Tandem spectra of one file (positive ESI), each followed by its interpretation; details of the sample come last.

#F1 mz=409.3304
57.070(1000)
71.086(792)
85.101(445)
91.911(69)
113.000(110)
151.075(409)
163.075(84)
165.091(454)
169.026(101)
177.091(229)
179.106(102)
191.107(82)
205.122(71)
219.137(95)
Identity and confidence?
Ion formula probably C25H45O4+. Elutes at 8.5 min.

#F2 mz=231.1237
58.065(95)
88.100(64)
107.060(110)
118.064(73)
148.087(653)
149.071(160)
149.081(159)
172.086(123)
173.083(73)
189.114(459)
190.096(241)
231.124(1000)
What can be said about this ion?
Ion formula C12H15N4O+; adduct and structure open. Elutes at 11.7 min.

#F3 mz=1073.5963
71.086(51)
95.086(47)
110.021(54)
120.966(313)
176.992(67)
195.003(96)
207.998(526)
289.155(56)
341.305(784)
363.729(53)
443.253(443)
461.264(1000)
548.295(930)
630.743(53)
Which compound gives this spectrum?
Ion formula C48H96N2NaO18P2+; adduct and structure open. Class: Glycerophospholipids. Elutes at 6.8 min.

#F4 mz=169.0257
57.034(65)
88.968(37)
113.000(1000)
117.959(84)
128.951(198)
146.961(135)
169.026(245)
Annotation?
Ion C4H10O5P+, likely [M+H]+ of C4H9O5P; structure open. Elutes at 7.5 min.
Structure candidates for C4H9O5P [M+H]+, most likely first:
methyl oxiran-2-ylmethyl hydrogen phosphate, COP(=O)(O)OCC1CO1 0.13
COP1(=O)OCC(O)CO1 0.03
something else 0.84

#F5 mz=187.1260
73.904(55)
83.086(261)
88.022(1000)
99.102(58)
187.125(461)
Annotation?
Ion C9H19N2S+, likely [M+H]+ of C9H18N2S; structure open. Elutes at 8.7 min.
Structure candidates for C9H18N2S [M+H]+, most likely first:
3-cyclohexyl-1,1-dimethylthiourea, CN(C)C(=S)NC1CCCCC1 0.23
N,4-diethyl-4-methyl-1,3-thiazinan-2-imine, CCN=C1NC(C)(CC)CCS1 0.04
something else 0.73

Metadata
Organism or sample type: Mus musculus
Mass spectrometer: Q Exactive
Study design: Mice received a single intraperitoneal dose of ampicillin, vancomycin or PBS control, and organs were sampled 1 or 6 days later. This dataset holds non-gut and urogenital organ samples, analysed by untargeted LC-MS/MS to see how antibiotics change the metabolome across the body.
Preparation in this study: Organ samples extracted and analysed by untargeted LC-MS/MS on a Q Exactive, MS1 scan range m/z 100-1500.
Sample metadata: sex: female
Project: ABX 3D Mouse Plates 22-28
